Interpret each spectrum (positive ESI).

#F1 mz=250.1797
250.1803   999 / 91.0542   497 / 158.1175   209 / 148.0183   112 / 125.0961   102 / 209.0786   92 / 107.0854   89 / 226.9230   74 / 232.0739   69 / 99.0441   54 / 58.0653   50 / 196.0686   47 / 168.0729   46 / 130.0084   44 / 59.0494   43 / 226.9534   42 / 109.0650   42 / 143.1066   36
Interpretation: Ion formula C15H24NO2+; adduct and structure open. Confidence 0.96. tR 0.9 min.
Annotated peaks: 58.0653 = C3H8N+ loss of C12H16O2; 59.0494 = C3H7O+ loss of C12H17NO; 91.0542 = C7H7+ loss of C8H17NO2; 99.0441 = C5H7O2+ loss of C10H17N; 107.0854 = C8H11+ loss of C7H13NO2; 109.0650 = C7H9O+ loss of C8H15NO; 125.0961 = C8H13O+ loss of C7H11NO; 143.1066 = C8H15O2+ loss of C7H9N; 158.1175 = C8H16NO2+ loss of C7H8; 250.1803 = precursor

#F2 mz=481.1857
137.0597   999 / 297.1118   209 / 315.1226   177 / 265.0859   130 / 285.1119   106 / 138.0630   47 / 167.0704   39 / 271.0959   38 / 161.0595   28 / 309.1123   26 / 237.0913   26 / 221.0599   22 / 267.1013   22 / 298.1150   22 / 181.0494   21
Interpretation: Ion formula probably C27H29O8+. Confidence 0.86. tR 2.9 min.
Annotated peaks: 137.0597 = C8H9O2+; 265.0859 = C17H13O3+; 285.1119 = C17H17O4+ loss of C10H12O4; 297.1118 = C18H17O4+ loss of C9H12O4; 315.1226 = C18H19O5+ loss of C9H10O3

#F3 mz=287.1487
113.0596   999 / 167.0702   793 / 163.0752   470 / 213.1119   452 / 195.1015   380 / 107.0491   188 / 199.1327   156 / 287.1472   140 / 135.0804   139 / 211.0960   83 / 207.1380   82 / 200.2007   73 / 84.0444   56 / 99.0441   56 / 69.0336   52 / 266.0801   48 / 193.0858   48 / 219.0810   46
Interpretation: Ion formula probably C14H23O6+. Confidence 0.64. tR 2.9 min.
Annotated peaks: 69.0336 = C4H5O+; 99.0441 = C5H7O2+ loss of C9H16O4; 107.0491 = C7H7O+ loss of C7H16O5; 113.0596 = C6H9O2+ loss of C8H14O4; 135.0804 = C9H11O+ loss of C5H12O5; 167.0702 = C9H11O3+ loss of C5H12O3; 193.0858 = C11H13O3+ loss of C3H10O3; 195.1015 = C11H15O3+ loss of C3H8O3; 199.1327 = C11H19O3+ loss of C3H4O3; 207.1380 = C13H19O2+ loss of CH4O4; 211.0960 = C11H15O4+ loss of C3H8O2; 213.1119 = C11H17O4+ loss of C3H6O2; 287.1472 = precursor
Possible structures for C14H22O6 [M+H]+ (probability): 0.11 C=C(C)C(=O)OCCOCCOCCOC(=O)C(=C)C; 0.89 something else

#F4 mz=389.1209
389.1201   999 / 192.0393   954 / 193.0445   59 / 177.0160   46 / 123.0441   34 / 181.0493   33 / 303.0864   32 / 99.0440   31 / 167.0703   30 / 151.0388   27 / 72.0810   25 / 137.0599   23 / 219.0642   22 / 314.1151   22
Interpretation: C18H22NaO8+; most likely C18H22O8 as [M+Na]+. No structure assigned. Confidence 0.94. tR 3.1 min.
Annotated peaks: 177.0160 = C7H6NaO4+; 192.0393 = C8H9NaO4+•; 389.1201 = precursor
Possible structures for C18H22O8 [M+Na]+ (probability): 0.14 COc1cc(C(O)C(CO)Oc2c(OC)cc(O)cc2OC)ccc1O; 0.03 COc1cc(C(O)COc2c(OC)cc(O)cc2OC)cc(OC)c1O (in silico); 0.83 something else

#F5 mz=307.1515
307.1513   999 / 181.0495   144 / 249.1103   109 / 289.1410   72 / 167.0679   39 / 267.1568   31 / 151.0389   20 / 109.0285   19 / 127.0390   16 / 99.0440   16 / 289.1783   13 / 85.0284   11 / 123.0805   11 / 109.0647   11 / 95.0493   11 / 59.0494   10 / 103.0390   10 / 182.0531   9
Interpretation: C15H24NaO5+; most likely C15H24O5 as [M+Na]+. No structure assigned. Confidence 0.93. tR 3.2 min.
Annotated peaks: 59.0494 = C3H7O+; 85.0284 = C4H5O2+; 95.0493 = C6H7O+; 99.0440 = C5H7O2+; 103.0390 = C4H7O3+; 109.0285 = C6H5O2+ loss of C9H19NaO3; 109.0647 = C7H9O+ loss of C8H15NaO4; 123.0805 = C8H11O+ loss of C7H13NaO4; 127.0390 = C6H7O3+ loss of C9H17NaO2; 151.0389 = C8H7O3+ loss of C7H17NaO2; 167.0679 = C7H12NaO3+ loss of C8H12O2; 181.0495 = C9H9O4+ loss of C6H15NaO; 249.1103 = C12H18NaO4+ loss of C3H6O; 289.1410 = C15H22NaO4+ loss of H2O; 307.1513 = precursor

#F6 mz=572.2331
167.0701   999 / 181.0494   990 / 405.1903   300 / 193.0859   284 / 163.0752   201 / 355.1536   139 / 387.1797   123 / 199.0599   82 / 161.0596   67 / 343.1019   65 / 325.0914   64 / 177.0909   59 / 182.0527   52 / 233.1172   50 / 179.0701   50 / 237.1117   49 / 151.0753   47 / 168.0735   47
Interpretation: C26H38NO13+; most likely C26H34O13 as [M+NH4]+. No structure assigned. Confidence 0.93. tR 3.4 min.
Annotated peaks: 151.0753 = C9H11O2+; 161.0596 = C10H9O2+; 163.0752 = C10H11O2+; 167.0701 = C9H11O3+; 177.0909 = C11H13O2+; 179.0701 = C10H11O3+; 181.0494 = C9H9O4+; 193.0859 = C11H13O3+; 199.0599 = C9H11O5+; 233.1172 = C14H17O3+; 237.1117 = C13H17O4+; 325.0914 = C15H17O8+; 343.1019 = C15H19O9+; 387.1797 = C22H27O6+ loss of C4H11NO7; 405.1903 = C22H29O7+ loss of C4H9NO6

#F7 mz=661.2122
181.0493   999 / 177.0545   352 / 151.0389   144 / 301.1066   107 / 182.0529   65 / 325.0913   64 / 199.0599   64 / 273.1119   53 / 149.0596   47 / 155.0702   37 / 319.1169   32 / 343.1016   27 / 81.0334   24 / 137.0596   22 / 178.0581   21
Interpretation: Ion formula C32H37O15+; adduct and structure open. Confidence 0.98. tR 3.6 min.
Annotated peaks: 149.0596 = C9H9O2+; 151.0389 = C8H7O3+; 177.0545 = C10H9O3+; 181.0493 = C9H9O4+; 199.0599 = C9H11O5+; 273.1119 = C16H17O4+; 301.1066 = C17H17O5+; 325.0913 = C15H17O8+

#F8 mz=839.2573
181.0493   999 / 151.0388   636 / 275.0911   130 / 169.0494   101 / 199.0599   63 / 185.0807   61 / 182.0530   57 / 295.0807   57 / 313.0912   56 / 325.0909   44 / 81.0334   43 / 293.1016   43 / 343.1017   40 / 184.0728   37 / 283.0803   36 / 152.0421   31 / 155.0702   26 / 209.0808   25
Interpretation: Ion formula C38H47O21+; adduct and structure open. Confidence 0.94. tR 3.7 min.
Annotated peaks: 81.0334 = C5H5O+; 151.0388 = C8H7O3+; 169.0494 = C8H9O4+; 181.0493 = C9H9O4+; 185.0807 = C9H13O4+; 199.0599 = C9H11O5+; 275.0911 = C15H15O5+; 293.1016 = C15H17O6+; 295.0807 = C14H15O7+; 313.0912 = C14H17O8+; 325.0909 = C15H17O8+; 343.1017 = C15H19O9+

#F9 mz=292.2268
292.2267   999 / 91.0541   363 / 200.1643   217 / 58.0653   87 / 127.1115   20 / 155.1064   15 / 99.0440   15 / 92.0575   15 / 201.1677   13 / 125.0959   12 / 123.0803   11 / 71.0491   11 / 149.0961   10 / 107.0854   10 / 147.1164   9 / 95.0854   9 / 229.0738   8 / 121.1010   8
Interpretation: Ion formula C18H30NO2+; adduct and structure open. Likely class: Benzene and substituted derivatives. Confidence 1.00. tR 3.7 min.
Annotated peaks: 58.0653 = C3H8N+; 91.0541 = C7H7+; 99.0440 = C5H7O2+ loss of C13H23N; 127.1115 = C8H15O+ loss of C10H15NO; 155.1064 = C9H15O2+ loss of C9H15N; 200.1643 = C11H22NO2+ loss of C7H8; 292.2267 = precursor

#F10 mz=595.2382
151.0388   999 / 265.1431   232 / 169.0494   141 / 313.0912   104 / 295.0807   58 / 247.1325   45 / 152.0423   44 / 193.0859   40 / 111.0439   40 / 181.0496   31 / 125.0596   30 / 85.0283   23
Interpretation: Ion formula probably C29H39O13+. Confidence 0.81. tR 3.8 min.
Annotated peaks: 151.0388 = C8H7O3+; 169.0494 = C8H9O4+; 193.0859 = C11H13O3+; 247.1325 = C15H19O3+; 265.1431 = C15H21O4+; 295.0807 = C14H15O7+; 313.0912 = C14H17O8+

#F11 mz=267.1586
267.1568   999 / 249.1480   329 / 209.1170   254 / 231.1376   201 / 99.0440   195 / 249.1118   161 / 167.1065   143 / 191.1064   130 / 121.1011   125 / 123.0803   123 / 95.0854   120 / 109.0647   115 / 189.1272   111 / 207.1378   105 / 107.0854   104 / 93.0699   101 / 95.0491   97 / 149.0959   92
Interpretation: Unassigned. tR 3.9 min.

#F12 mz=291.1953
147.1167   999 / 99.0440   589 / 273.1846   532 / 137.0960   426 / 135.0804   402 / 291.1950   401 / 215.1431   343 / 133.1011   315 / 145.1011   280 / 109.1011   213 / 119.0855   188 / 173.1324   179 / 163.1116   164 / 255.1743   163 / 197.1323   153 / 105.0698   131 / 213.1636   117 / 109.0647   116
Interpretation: Level 3: related to the [M+H]+ ion of androstanedione, CC12CCC3C(CCC4CC(=O)CCC43C)C1CCC2=O, with +O -CH2 (+1.9793 Da). Formula C18H26O3, [M+H]+. Treat the relationship as a lead only. tR 4.0 min.
Annotated peaks: 99.0440 = C5H7O2+ loss of C13H20O; 105.0698 = C8H9+ loss of C10H18O3; 109.0647 = C7H9O+ loss of C11H18O2; 109.1011 = C8H13+ loss of C10H14O3; 119.0855 = C9H11+ loss of C9H16O3; 133.1011 = C10H13+ loss of C8H14O3; 135.0804 = C9H11O+ loss of C9H16O2; 137.0960 = C9H13O+ loss of C9H14O2; 145.1011 = C11H13+ loss of C7H14O3; 147.1167 = C11H15+ loss of C7H12O3; 163.1116 = C11H15O+ loss of C7H12O2; 173.1324 = C13H17+ loss of C5H10O3; 197.1323 = C15H17+ loss of C3H10O3; 213.1636 = C16H21+ loss of C2H6O3; 215.1431 = C15H19O+ loss of C3H8O2; 255.1743 = C18H23O+ loss of 2 H2O; 273.1846 = C18H25O2+ loss of H2O; 291.1950 = precursor

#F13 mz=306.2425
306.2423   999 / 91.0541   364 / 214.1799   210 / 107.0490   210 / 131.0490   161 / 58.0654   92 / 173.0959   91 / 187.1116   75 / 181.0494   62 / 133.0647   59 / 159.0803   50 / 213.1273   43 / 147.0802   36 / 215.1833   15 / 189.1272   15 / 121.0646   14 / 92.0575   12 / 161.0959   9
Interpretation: C19H32NO2+; most likely C19H32NO2 as [M]+. No structure assigned. Confidence 0.93. tR 4.0 min.
Annotated peaks: 58.0654 = C3H8N+; 91.0541 = C7H7+; 107.0490 = C7H7O+ loss of C12H25NO; 131.0490 = C9H7O+ loss of C10H25NO; 133.0647 = C9H9O+ loss of C10H23NO; 147.0802 = C10H11O+ loss of C9H21NO; 159.0803 = C11H11O+ loss of C8H21NO; 189.1272 = C13H17O+ loss of C6H15NO; 214.1799 = C12H24NO2+ loss of C7H8; 306.2423 = precursor
Possible structures for C19H32NO2 [M]+ (probability): 0.14 C[N+](C)(CCCCCCCCCC(=O)O)Cc1ccccc1 (in silico); 0.86 something else

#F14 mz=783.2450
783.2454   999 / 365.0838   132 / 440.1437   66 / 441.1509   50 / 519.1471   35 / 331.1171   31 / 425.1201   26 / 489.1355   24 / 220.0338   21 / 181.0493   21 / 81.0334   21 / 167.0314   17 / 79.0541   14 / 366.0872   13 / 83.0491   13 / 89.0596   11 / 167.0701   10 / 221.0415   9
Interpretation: C37H44NaO17+; most likely C37H44O17 as [M+Na]+. No structure assigned. Likely class: Lignan glycosides. Confidence 0.93. tR 4.0 min.
Annotated peaks: 79.0541 = C6H7+; 81.0334 = C5H5O+; 83.0491 = C5H7O+; 89.0596 = C4H9O2+; 167.0314 = C6H8NaO4+; 167.0701 = C9H11O3+; 181.0493 = C9H9O4+; 220.0338 = C9H9NaO5+•; 221.0415 = C9H10NaO5+; 331.1171 = C18H19O6+; 365.0838 = C15H18NaO9+; 425.1201 = C21H22NaO8+; 440.1437 = C22H25NaO8+•; 441.1509 = C22H26NaO8+; 489.1355 = C22H26NaO11+; 519.1471 = C23H28NaO12+; 783.2454 = precursor
Possible structures for C37H44O17 [M+Na]+ (probability): 0.18 COc1cc(C(=O)OCC2OC(Oc3c(OC)cc(C4OCC5C(c6cc(OC)c(O)c(OC)c6)OCC45)cc3OC)C(O)C(O)C2O)cc(OC)c1O (in silico); 0.82 something else

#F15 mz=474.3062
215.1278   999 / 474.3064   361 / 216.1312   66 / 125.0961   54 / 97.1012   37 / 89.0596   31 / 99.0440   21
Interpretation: Ion formula probably C24H44NO8+. Confidence 0.57. tR 4.2 min.
Annotated peaks: 125.0961 = C8H13O+; 215.1278 = C11H19O4+; 474.3064 = precursor

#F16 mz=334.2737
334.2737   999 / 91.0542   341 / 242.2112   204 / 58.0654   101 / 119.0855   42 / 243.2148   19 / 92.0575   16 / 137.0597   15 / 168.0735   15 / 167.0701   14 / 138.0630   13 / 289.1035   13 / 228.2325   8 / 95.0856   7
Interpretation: C21H36NO2+; most likely C21H36NO2 as [M]+. No structure assigned. Likely class: Benzene and substituted derivatives. Confidence 0.96. tR 4.6 min.
Annotated peaks: 58.0654 = C3H8N+; 91.0542 = C7H7+; 119.0855 = C9H11+; 137.0597 = C8H9O2+ loss of C13H27N; 242.2112 = C14H28NO2+ loss of C7H8; 334.2737 = precursor
Possible structures for C21H36NO2 [M]+ (probability): 0.20 C[N+](C)(CCCCCCCCCCCC(=O)O)Cc1ccccc1 (in silico); 0.80 something else

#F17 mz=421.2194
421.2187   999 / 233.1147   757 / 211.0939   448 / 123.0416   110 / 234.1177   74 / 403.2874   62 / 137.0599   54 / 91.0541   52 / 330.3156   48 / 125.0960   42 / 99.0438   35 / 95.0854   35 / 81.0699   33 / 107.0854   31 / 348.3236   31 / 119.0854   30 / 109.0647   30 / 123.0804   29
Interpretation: C21H34NaO7+; most likely C21H34O7 as [M+Na]+. No structure assigned. Confidence 0.96. tR 5.1 min.
Annotated peaks: 81.0699 = C6H9+; 91.0541 = C7H7+; 95.0854 = C7H11+; 99.0438 = C5H7O2+; 107.0854 = C8H11+; 123.0416 = C5H8NaO2+; 125.0960 = C8H13O+; 137.0599 = C8H9O2+; 211.0939 = C9H16NaO4+; 233.1147 = C12H18NaO3+ loss of C9H16O4; 421.2187 = precursor

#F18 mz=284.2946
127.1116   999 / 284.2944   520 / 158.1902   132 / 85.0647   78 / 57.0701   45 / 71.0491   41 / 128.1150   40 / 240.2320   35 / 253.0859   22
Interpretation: Ion formula C18H38NO+; adduct and structure open. Confidence 0.99. tR 5.2 min.
Annotated peaks: 57.0701 = C4H9+; 71.0491 = C4H7O+; 85.0647 = C5H9O+ loss of C13H29N; 127.1116 = C8H15O+ loss of C10H23N; 158.1902 = C10H24N+ loss of C8H14O; 284.2944 = precursor

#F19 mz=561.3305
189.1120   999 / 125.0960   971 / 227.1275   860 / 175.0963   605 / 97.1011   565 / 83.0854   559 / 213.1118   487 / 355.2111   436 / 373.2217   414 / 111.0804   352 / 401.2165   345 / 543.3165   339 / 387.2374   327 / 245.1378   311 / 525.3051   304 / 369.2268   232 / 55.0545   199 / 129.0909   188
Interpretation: Best formula C27H41FN8O4 as [M+H]+; not identified further. tR 5.5 min.
Annotated peaks: 55.0545 = C4H7+; 83.0854 = C6H11+; 97.1011 = C7H13+; 111.0804 = C7H11O+; 125.0960 = C8H13O+; 129.0909 = C7H13O2+; 175.0963 = C8H15O4+; 189.1120 = C9H17O4+; 213.1118 = C11H17O4+; 227.1275 = C12H19O4+; 355.2111 = C18H25N7O+•; 373.2217 = C18H27N7O2+•; 401.2165 = C19H27N7O3+•; 525.3051 = C27H39N7O4+•

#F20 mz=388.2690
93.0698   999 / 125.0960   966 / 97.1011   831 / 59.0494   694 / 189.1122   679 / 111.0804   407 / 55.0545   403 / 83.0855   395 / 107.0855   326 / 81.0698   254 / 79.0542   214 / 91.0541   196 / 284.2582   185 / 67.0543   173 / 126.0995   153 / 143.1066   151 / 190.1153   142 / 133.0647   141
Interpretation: C20H38NO6+; most likely C20H34O6 as [M+NH4]+. No structure assigned. Confidence 0.81. tR 5.7 min.
Annotated peaks: 55.0545 = C4H7+; 59.0494 = C3H7O+; 67.0543 = C5H7+; 79.0542 = C6H7+; 81.0698 = C6H9+; 83.0855 = C6H11+; 91.0541 = C7H7+; 93.0698 = C7H9+; 97.1011 = C7H13+; 107.0855 = C8H11+; 111.0804 = C7H11O+; 125.0960 = C8H13O+; 133.0647 = C9H9O+; 143.1066 = C8H15O2+; 189.1122 = C9H17O4+ loss of C11H21NO2; 284.2582 = C17H34NO2+ loss of C3H4O4

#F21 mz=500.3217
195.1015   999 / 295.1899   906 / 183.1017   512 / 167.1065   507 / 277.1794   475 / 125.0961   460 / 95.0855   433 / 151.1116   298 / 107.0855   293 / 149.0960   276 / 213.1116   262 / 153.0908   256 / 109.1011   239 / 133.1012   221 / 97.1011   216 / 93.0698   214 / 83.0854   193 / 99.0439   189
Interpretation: C26H46NO8+; most likely C26H42O8 as [M+NH4]+. No structure assigned. Confidence 0.94. tR 5.7 min.
Annotated peaks: 83.0854 = C6H11+; 93.0698 = C7H9+; 95.0855 = C7H11+; 97.1011 = C7H13+; 99.0439 = C5H7O2+; 107.0855 = C8H11+; 109.1011 = C8H13+; 125.0961 = C8H13O+; 133.1012 = C10H13+; 149.0960 = C10H13O+; 151.1116 = C10H15O+; 153.0908 = C9H13O2+; 167.1065 = C10H15O2+; 183.1017 = C10H15O3+; 195.1015 = C11H15O3+; 213.1116 = C11H17O4+; 277.1794 = C17H25O3+; 295.1899 = C17H27O4+

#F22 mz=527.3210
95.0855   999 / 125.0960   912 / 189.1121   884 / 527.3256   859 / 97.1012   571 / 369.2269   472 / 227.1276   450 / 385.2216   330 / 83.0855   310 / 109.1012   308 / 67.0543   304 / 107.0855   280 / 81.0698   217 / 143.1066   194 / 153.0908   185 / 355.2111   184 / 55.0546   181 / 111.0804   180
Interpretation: No annotation. tR 5.8 min.

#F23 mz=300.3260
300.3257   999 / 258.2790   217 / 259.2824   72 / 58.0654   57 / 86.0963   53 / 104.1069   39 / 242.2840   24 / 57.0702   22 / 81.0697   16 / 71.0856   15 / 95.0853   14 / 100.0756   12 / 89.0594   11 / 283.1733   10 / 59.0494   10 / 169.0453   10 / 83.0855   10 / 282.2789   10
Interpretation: Ion formula C19H42NO+; adduct and structure open. Likely class: Organonitrogen compounds. Confidence 0.97. tR 6.3 min.
Annotated peaks: 57.0702 = C4H9+; 58.0654 = C3H8N+; 59.0494 = C3H7O+; 71.0856 = C5H11+; 81.0697 = C6H9+; 83.0855 = C6H11+; 86.0963 = C5H12N+; 95.0853 = C7H11+; 104.1069 = C5H14NO+ loss of C14H28; 242.2840 = C16H36N+ loss of C3H6O; 258.2790 = C16H36NO+ loss of C3H6; 300.3257 = precursor
Possible structures for C19H42NO [M]+ (probability): 0.19 2-hydroxypropyl-dimethyl-tetradecylazanium, CCCCCCCCCCCCCC[N+](C)(C)CC(C)O; 0.81 something else

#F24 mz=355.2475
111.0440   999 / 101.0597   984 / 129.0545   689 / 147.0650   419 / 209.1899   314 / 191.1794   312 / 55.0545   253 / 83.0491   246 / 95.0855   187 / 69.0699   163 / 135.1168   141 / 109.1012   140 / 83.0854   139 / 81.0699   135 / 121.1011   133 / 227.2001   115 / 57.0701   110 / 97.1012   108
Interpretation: Ion formula C20H35O5+; adduct and structure open. Confidence 0.98. tR 6.3 min.
Annotated peaks: 55.0545 = C4H7+; 57.0701 = C4H9+; 69.0699 = C5H9+; 81.0699 = C6H9+; 83.0491 = C5H7O+; 83.0854 = C6H11+; 95.0855 = C7H11+; 97.1012 = C7H13+; 101.0597 = C5H9O2+; 109.1012 = C8H13+; 111.0440 = C6H7O2+; 121.1011 = C9H13+; 129.0545 = C6H9O3+; 135.1168 = C10H15+; 147.0650 = C6H11O4+; 191.1794 = C14H23+ loss of C6H12O5; 209.1899 = C14H25O+ loss of C6H10O4; 227.2001 = C14H27O2+ loss of C6H8O3

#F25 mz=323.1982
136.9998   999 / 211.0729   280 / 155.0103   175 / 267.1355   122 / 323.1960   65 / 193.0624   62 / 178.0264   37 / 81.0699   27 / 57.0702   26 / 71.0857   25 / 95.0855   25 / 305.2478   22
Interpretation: Ion formula C17H32KO3+; adduct and structure open. This ion alone may not settle the call. Confidence 0.95. tR 6.4 min.
Annotated peaks: 136.9998 = C5H6KO2+ loss of C12H26O; 155.0103 = C5H8KO3+ loss of C12H24; 193.0624 = C9H14KO2+ loss of C8H18O; 211.0729 = C9H16KO3+ loss of C8H16; 267.1355 = C13H24KO3+ loss of C4H8; 323.1960 = precursor

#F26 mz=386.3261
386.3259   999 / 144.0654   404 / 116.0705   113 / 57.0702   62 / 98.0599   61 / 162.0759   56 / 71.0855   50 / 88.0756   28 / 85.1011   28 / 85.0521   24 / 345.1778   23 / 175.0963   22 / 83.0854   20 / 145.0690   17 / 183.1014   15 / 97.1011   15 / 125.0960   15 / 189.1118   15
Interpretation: Ion formula C22H44NO4+; adduct and structure open. Confidence 0.93. tR 6.5 min.
Annotated peaks: 57.0702 = C4H9+; 71.0855 = C5H11+; 83.0854 = C6H11+; 85.1011 = C6H13+; 88.0756 = C4H10NO+; 98.0599 = C5H8NO+; 116.0705 = C5H10NO2+; 144.0654 = C6H10NO3+; 162.0759 = C6H12NO4+; 175.0963 = C8H15O4+; 386.3259 = precursor

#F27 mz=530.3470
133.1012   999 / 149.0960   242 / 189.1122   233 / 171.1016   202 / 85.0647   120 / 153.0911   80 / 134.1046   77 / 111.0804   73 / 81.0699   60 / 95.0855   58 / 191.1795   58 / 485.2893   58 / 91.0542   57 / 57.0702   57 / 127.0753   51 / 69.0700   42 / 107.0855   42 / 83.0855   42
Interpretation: Ion formula C31H48NO6+; adduct and structure open. Likely class: Benzene and substituted derivatives. Confidence 0.97. tR 7.6 min.
Annotated peaks: 57.0702 = C4H9+; 69.0700 = C5H9+; 81.0699 = C6H9+; 83.0855 = C6H11+; 85.0647 = C5H9O+; 91.0542 = C7H7+; 95.0855 = C7H11+; 107.0855 = C8H11+; 111.0804 = C7H11O+; 127.0753 = C7H11O2+; 133.1012 = C10H13+; 149.0960 = C10H13O+; 153.0911 = C9H13O2+; 171.1016 = C9H15O3+; 189.1122 = C9H17O4+; 191.1795 = C14H23+; 485.2893 = C29H41O6+ loss of C2H7N

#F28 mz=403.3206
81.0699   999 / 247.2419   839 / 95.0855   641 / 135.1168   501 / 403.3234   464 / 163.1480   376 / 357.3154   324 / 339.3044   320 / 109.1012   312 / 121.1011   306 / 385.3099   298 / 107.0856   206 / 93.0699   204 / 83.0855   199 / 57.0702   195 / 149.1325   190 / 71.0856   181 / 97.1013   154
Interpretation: Ion formula C26H43O3+; adduct and structure open. Confidence 1.00. tR 7.7 min.
Annotated peaks: 57.0702 = C4H9+; 71.0856 = C5H11+; 81.0699 = C6H9+; 83.0855 = C6H11+; 93.0699 = C7H9+; 95.0855 = C7H11+; 97.1013 = C7H13+; 107.0856 = C8H11+; 109.1012 = C8H13+; 121.1011 = C9H13+; 135.1168 = C10H15+; 149.1325 = C11H17+; 163.1480 = C12H19+; 247.2419 = C18H31+ loss of C8H12O3; 339.3044 = C25H39+ loss of CH2O2 + H2O; 357.3154 = C25H41O+ loss of CH2O2; 385.3099 = C26H41O2+ loss of H2O; 403.3234 = precursor

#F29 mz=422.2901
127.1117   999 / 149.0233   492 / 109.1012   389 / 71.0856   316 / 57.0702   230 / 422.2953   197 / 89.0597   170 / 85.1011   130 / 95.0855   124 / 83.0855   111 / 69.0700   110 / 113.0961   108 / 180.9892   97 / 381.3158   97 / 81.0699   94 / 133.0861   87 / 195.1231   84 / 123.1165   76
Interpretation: Ion formula C24H40NO5+; adduct and structure open. Confidence 0.94. tR 7.9 min.
Annotated peaks: 57.0702 = C4H9+; 69.0700 = C5H9+; 71.0856 = C5H11+; 81.0699 = C6H9+; 83.0855 = C6H11+; 85.1011 = C6H13+; 95.0855 = C7H11+; 109.1012 = C8H13+; 113.0961 = C7H13O+; 123.1165 = C9H15+; 127.1117 = C8H15O+; 149.0233 = C8H5O3+; 195.1231 = C8H19O5+

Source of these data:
Source given for the study: built environment
MS platform: Q Exactive
Sample metadata: surface location: buildingMap; method: C18 positive ESI Q Exactive Plus; setting: research building; material: plastic surface swab; extract: 50% ethanol
Study: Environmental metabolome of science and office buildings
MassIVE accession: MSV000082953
